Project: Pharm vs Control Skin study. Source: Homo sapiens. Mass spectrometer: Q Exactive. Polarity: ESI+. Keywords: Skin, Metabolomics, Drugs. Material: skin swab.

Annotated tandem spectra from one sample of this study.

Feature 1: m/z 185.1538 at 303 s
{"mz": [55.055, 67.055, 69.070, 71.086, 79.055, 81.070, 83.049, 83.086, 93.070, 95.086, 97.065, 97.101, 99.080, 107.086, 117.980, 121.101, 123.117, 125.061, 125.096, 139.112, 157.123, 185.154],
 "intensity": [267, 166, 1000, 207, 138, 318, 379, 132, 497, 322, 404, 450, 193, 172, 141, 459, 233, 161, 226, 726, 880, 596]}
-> Composition C11H21O2+; not identified further.
Peaks: m/z 55.055 C4H7+; m/z 67.055 C5H7+; m/z 69.070 C5H9+; m/z 71.086 C5H11+; m/z 79.055 C6H7+; m/z 81.070 C6H9+; m/z 83.049 C5H7O+; m/z 83.086 C6H11+; m/z 93.070 C7H9+ loss of C4H12O2; m/z 95.086 C7H11+ loss of C4H10O2; m/z 97.065 C6H9O+ loss of C5H12O; m/z 97.101 C7H13+ loss of C4H8O2; m/z 99.080 C6H11O+ loss of C5H10O; m/z 107.086 C8H11+ loss of C3H10O2; m/z 121.101 C9H13+ loss of C2H8O2; m/z 123.117 C9H15+ loss of C2H6O2; m/z 139.112 C9H15O+ loss of C2H6O; m/z 157.123 C9H17O2+ loss of C2H4; m/z 185.154 C11H21O2+ precursor

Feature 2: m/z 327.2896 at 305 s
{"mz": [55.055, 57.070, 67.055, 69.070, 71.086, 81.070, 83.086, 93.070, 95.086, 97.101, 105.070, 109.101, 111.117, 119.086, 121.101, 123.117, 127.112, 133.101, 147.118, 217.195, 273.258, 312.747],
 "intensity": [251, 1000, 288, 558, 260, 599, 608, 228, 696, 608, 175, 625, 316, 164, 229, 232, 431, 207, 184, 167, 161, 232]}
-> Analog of FA 18:1; mass difference +44.0262, +C2H4O. 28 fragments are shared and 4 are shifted. That gives C20H38O3 ([M+H]+). The scaffold is a hypothesis.
Peaks: m/z 55.055 C4H7+; m/z 57.070 C4H9+; m/z 67.055 C5H7+; m/z 69.070 C5H9+; m/z 71.086 C5H11+; m/z 81.070 C6H9+; m/z 83.086 C6H11+; m/z 93.070 C7H9+; m/z 95.086 C7H11+; m/z 97.101 C7H13+; m/z 109.101 C8H13+; m/z 111.117 C8H15+; m/z 119.086 C9H11+; m/z 121.101 C9H13+; m/z 123.117 C9H15+; m/z 127.112 C8H15O+; m/z 133.101 C10H13+

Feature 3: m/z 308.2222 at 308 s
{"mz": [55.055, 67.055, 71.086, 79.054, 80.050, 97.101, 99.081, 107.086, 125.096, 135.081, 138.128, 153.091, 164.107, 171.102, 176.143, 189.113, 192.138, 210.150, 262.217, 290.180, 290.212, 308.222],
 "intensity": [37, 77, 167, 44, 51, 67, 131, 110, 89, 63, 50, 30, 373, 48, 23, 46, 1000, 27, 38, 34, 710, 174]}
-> C18H30NO3+; most likely C18H29NO3 as [M+H]+. No structure assigned.
Peaks: m/z 67.055 C5H7+; m/z 71.086 C5H11+; m/z 79.054 C6H7+; m/z 80.050 C5H6N+; m/z 97.101 C7H13+; m/z 99.081 C6H11O+; m/z 107.086 C8H11+; m/z 135.081 C9H11O+; m/z 138.128 C9H16N+; m/z 164.107 C10H14NO+; m/z 171.102 C9H15O3+; m/z 192.138 C12H18NO+; m/z 290.212 C18H28NO2+ loss of H2O; m/z 308.222 C18H30NO3+ precursor
Candidates for C18H29NO3 [M+H]+, with the chance of each: CCCCCc1ccc(C(=O)CCCCCCCC(=O)O)[nH]1 (in silico): 0.18; none of these: 0.82

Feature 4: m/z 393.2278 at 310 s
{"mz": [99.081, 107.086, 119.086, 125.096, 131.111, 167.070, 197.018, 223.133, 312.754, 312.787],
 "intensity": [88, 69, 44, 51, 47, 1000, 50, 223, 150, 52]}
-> Composition C22H33O6+; not identified further.
Peaks: m/z 99.081 C6H11O+; m/z 107.086 C8H11+; m/z 119.086 C9H11+; m/z 167.070 C9H11O3+; m/z 223.133 C13H19O3+

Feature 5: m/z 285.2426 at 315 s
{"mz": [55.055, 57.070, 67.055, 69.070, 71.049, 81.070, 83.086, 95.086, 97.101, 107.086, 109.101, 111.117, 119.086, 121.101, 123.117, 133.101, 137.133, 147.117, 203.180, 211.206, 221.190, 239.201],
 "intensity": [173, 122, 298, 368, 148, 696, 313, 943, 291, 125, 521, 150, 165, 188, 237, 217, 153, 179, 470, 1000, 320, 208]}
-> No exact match. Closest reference: FA 18:2;O ([M+H]+ 297.2424), shifted by -12.0000 (-C). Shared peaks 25, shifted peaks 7. That gives C17H32O3 ([M+H]+). The link is tentative.
Peaks: m/z 55.055 C4H7+; m/z 57.070 C4H9+; m/z 67.055 C5H7+; m/z 69.070 C5H9+; m/z 71.049 C4H7O+; m/z 81.070 C6H9+; m/z 83.086 C6H11+; m/z 95.086 C7H11+; m/z 97.101 C7H13+; m/z 107.086 C8H11+; m/z 109.101 C8H13+; m/z 111.117 C8H15+; m/z 119.086 C9H11+; m/z 121.101 C9H13+; m/z 123.117 C9H15+; m/z 133.101 C10H13+; m/z 137.133 C10H17+; m/z 147.117 C11H15+

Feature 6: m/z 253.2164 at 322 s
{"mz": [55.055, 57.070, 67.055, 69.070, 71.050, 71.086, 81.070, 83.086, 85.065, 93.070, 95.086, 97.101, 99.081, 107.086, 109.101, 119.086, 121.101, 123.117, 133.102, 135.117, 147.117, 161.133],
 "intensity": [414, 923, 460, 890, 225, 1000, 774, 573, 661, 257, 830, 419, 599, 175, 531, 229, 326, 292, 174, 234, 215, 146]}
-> Composition C16H29O2+; not identified further. Likely class: Fatty Acyls.
Peaks: m/z 55.055 C4H7+; m/z 57.070 C4H9+; m/z 67.055 C5H7+; m/z 69.070 C5H9+; m/z 71.050 C4H7O+; m/z 71.086 C5H11+; m/z 81.070 C6H9+; m/z 83.086 C6H11+; m/z 85.065 C5H9O+; m/z 93.070 C7H9+; m/z 95.086 C7H11+; m/z 97.101 C7H13+; m/z 99.081 C6H11O+; m/z 107.086 C8H11+; m/z 109.101 C8H13+; m/z 119.086 C9H11+; m/z 121.101 C9H13+; m/z 123.117 C9H15+; m/z 133.102 C10H13+; m/z 135.117 C10H15+

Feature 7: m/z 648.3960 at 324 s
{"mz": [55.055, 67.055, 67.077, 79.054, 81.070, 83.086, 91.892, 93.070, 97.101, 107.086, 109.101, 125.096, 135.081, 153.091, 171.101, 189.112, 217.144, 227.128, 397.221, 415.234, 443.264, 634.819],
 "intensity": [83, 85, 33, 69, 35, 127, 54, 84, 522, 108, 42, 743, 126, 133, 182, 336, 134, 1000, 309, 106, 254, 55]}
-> C32H58NO12+; most likely C32H54O12 as [M+NH4]+. No structure assigned.
Peaks: m/z 55.055 C4H7+; m/z 67.055 C5H7+; m/z 79.054 C6H7+; m/z 83.086 C6H11+; m/z 93.070 C7H9+; m/z 97.101 C7H13+; m/z 107.086 C8H11+; m/z 109.101 C8H13+; m/z 135.081 C9H11O+; m/z 153.091 C9H13O2+; m/z 171.101 C9H15O3+; m/z 189.112 C9H17O4+; m/z 217.144 C11H21O4+; m/z 227.128 C12H19O4+; m/z 397.221 C21H33O7+; m/z 415.234 C21H35O8+; m/z 443.264 C23H39O8+

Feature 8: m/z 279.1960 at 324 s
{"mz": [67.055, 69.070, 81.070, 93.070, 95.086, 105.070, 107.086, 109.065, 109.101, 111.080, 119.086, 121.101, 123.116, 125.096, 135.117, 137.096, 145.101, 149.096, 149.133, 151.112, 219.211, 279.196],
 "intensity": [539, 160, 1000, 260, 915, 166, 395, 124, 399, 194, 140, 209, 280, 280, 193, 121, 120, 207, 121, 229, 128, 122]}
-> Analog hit: FA 17:2;O | [M+H-H2O]+ | delta +13.9793 | +O -H2. (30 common, 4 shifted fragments) Ion formula C17H27O3+. Likely change: CH2 oxidized to a carbonyl. Treat the relationship as a lead only.
Peaks: m/z 67.055 C5H7+; m/z 69.070 C5H9+; m/z 81.070 C6H9+; m/z 93.070 C7H9+; m/z 95.086 C7H11+; m/z 105.070 C8H9+; m/z 107.086 C8H11+; m/z 109.065 C7H9O+; m/z 109.101 C8H13+; m/z 111.080 C7H11O+; m/z 119.086 C9H11+; m/z 121.101 C9H13+; m/z 123.116 C9H15+; m/z 135.117 C10H15+; m/z 137.096 C9H13O+; m/z 145.101 C11H13+; m/z 149.096 C10H13O+; m/z 149.133 C11H17+; m/z 151.112 C10H15O+; m/z 279.196 C17H27O3+ precursor

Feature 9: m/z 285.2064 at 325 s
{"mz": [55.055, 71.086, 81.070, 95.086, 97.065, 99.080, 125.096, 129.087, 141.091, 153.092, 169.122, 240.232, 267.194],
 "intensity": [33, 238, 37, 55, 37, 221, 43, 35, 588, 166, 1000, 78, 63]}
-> C16H29O4+; most likely C16H28O4 as [M+H]+. No structure assigned.
Peaks: m/z 71.086 C5H11+; m/z 95.086 C7H11+; m/z 99.080 C6H11O+; m/z 141.091 C8H13O2+; m/z 153.092 C9H13O2+; m/z 169.122 C10H17O2+
Candidates for C16H28O4 [M+H]+, with the chance of each: CCCCCC(=O)CC(=O)CCCCCCCC(=O)O (in silico): 0.17; none of these: 0.83

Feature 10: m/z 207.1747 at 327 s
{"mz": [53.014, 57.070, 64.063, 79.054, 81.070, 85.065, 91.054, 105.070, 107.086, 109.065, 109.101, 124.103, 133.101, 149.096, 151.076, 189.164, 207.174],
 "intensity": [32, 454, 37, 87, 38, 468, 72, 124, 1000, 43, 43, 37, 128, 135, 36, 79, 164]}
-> Composition C14H23O+; not identified further.
Peaks: m/z 57.070 C4H9+; m/z 79.054 C6H7+; m/z 85.065 C5H9O+; m/z 91.054 C7H7+; m/z 105.070 C8H9+; m/z 107.086 C8H11+; m/z 109.065 C7H9O+ loss of C7H14; m/z 109.101 C8H13+ loss of C6H10O; m/z 133.101 C10H13+ loss of C4H10O; m/z 149.096 C10H13O+ loss of C4H10; m/z 189.164 C14H21+ loss of H2O; m/z 207.174 C14H23O+ precursor

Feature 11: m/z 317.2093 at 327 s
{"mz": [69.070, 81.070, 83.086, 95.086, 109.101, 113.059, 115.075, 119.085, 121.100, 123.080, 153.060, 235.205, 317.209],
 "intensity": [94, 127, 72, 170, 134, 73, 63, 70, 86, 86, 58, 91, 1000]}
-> Composition C18H30NaO3+; not identified further. This ion alone may not settle the call.
Peaks: m/z 69.070 C5H9+; m/z 81.070 C6H9+; m/z 83.086 C6H11+; m/z 95.086 C7H11+; m/z 109.101 C8H13+; m/z 113.059 C6H9O2+; m/z 115.075 C6H11O2+; m/z 119.085 C9H11+; m/z 317.209 C18H30NaO3+ precursor

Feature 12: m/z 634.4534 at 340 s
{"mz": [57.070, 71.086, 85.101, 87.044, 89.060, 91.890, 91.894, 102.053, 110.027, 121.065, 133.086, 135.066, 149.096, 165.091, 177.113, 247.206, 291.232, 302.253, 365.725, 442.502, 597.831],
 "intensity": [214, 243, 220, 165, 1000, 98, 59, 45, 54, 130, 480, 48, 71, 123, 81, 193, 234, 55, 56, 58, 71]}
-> Tentative: Nonoxynol-9 (C33H60O10, [M+NH4]+), CCCCCCCCCc1ccc(OCCOCCOCCOCCOCCOCCOCCOCCOCCO)cc1, or a close isomer. Class: Phenol ethers.
Peaks: m/z 57.070 C4H9+; m/z 71.086 C5H11+; m/z 85.101 C6H13+; m/z 87.044 C4H7O2+; m/z 89.060 C4H9O2+; m/z 121.065 C8H9O+; m/z 133.086 C6H13O3+; m/z 149.096 C10H13O+; m/z 165.091 C10H13O2+; m/z 177.113 C8H17O4+; m/z 247.206 C17H27O+; m/z 291.232 C19H31O2+

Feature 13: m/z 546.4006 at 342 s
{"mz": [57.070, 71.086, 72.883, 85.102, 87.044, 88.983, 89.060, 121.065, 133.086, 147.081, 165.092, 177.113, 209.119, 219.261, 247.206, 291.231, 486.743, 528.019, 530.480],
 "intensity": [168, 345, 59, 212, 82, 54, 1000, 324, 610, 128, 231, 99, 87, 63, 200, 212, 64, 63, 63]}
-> C29H56NO8+; most likely C29H52O8 as [M+NH4]+. No structure assigned. Likely class: Phenol ethers.
Peaks: m/z 57.070 C4H9+; m/z 71.086 C5H11+; m/z 85.102 C6H13+; m/z 87.044 C4H7O2+; m/z 121.065 C8H9O+; m/z 147.081 C10H11O+; m/z 165.092 C10H13O2+; m/z 247.206 C17H27O+; m/z 291.231 C19H31O2+
Candidates for C29H52O8 [M+NH4]+, with the chance of each: CCCCCCCCCc1ccc(OCCOCCOCCOCCOCCOCCOCCO)cc1: 0.49; CCCCCCC(C)(C)c1ccc(OCCOCCOCCOCCOCCOCCOCCO)cc1: 0.06; CCC(C)CCC(CC)c1ccc(OCCOCCOCCOCCOCCOCCOCCO)cc1: 0.05; CC(C)CCCCCCc1ccc(OCCOCCOCCOCCOCCOCCOCCO)cc1: 0.03; none of these: 0.37

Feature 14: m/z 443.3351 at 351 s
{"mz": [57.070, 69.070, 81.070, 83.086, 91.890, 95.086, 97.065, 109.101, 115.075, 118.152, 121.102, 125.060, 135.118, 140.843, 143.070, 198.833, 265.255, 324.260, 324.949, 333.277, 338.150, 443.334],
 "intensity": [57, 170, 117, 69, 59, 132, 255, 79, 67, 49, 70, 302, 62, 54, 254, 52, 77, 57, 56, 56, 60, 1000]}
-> C23H48NaO6+; most likely C23H48O6 as [M+Na]+. No structure assigned. Likely class: Organooxygen compounds. This ion alone may not settle the call.
Peaks: m/z 57.070 C4H9+; m/z 69.070 C5H9+; m/z 81.070 C6H9+; m/z 83.086 C6H11+; m/z 95.086 C7H11+; m/z 97.065 C6H9O+; m/z 109.101 C8H13+; m/z 115.075 C6H11O2+; m/z 121.102 C9H13+; m/z 125.060 C7H9O2+; m/z 143.070 C7H11O3+; m/z 443.334 C23H48NaO6+ precursor

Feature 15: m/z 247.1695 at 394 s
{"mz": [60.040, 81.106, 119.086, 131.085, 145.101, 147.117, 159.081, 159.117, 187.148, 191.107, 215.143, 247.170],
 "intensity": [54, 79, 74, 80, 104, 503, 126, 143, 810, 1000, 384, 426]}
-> Composition C16H23O2+; not identified further. Likely class: Prenol lipids.
Peaks: m/z 119.086 C9H11+; m/z 131.085 C10H11+; m/z 145.101 C11H13+; m/z 147.117 C11H15+; m/z 159.081 C11H11O+ loss of C5H12O; m/z 159.117 C12H15+ loss of C4H8O2; m/z 187.148 C14H19+ loss of C2H4O2; m/z 191.107 C12H15O2+ loss of C4H8; m/z 215.143 C15H19O+ loss of CH4O; m/z 247.170 C16H23O2+ precursor
